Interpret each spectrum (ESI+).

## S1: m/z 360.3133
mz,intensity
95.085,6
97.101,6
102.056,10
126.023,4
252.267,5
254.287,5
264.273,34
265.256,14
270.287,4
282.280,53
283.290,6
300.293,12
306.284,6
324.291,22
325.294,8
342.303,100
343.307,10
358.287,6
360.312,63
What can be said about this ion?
[M+H]+ of C20H41NO4. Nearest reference: Cer 20:0;O3; the fit is partial. Compound class: ceramide. Observed at 7.7 min.
Peak formulas, by exact mass: 95.085 C7H11+; 97.101 C7H13+; 102.056 C4H8NO2+; 252.267 C17H34N+; 254.287 C17H36N+; 264.273 C18H34N+ loss of C2H8O4; 265.256 C18H33O+ loss of C2H9NO3; 282.280 C18H36NO+ loss of C2H6O3; 300.293 C18H38NO2+ loss of C2H4O2; 306.284 C20H36NO+ loss of 3 H2O; 324.291 C20H38NO2+ loss of 2 H2O; 342.303 C20H40NO3+ loss of H2O; 360.312 C20H42NO4+ (precursor)

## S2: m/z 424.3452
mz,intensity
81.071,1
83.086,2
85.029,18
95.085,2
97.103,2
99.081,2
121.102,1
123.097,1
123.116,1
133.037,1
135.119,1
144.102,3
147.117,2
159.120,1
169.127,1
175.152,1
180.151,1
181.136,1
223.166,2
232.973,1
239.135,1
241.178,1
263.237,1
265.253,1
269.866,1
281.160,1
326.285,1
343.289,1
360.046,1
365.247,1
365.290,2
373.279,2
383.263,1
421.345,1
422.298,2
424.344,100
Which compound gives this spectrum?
Ion formula C25H46NO4+; adduct and structure open. Class: Fatty Acyls. (p = 0.94). Observed at 7.7 min.
Peak formulas, by exact mass: 81.071 C6H9+; 83.086 C6H11+; 85.029 C4H5O2+; 95.085 C7H11+; 97.103 C7H13+; 99.081 C6H11O+; 121.102 C9H13+; 123.116 C9H15+; 135.119 C10H15+; 144.102 C7H14NO2+; 147.117 C11H15+; 263.237 C18H31O+; 265.253 C18H33O+; 326.285 C23H36N+ loss of C2H10O4; 424.344 C25H46NO4+ (precursor)

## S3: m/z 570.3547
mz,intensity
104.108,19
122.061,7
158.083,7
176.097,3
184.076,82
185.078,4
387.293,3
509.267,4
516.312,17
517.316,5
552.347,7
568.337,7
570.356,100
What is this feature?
[M+H]+ of LPC 22:5, C30H52NO7P (rule-based lipid annotation). The chain is known only by its carbons and double bonds. Observed at 7.7 min.
Peak formulas, by exact mass: 104.108 C5H14NO+; 122.061 C7H8NO+; 158.083 C7H12NO3+; 387.293 C25H39O3+; 516.312 C26H47NO7P+ loss of C4H6; 552.347 C30H51NO6P+ loss of H2O; 570.356 C30H53NO7P+ (precursor)

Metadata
Sample origin: Mus musculus
Instrument: maXis
Study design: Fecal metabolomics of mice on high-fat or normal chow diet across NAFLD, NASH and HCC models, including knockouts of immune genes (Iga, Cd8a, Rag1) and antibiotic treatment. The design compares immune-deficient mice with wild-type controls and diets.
Antibiotics: none
Strain: C57Bl/6
Health: NASH, HCC, CD8KO
Method: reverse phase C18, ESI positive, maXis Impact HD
Treatment: high-fat diet
Extract: ethanol-water (9:1)
Time: 11 months
Material: feces
Genotype: Cd8a knockout
Data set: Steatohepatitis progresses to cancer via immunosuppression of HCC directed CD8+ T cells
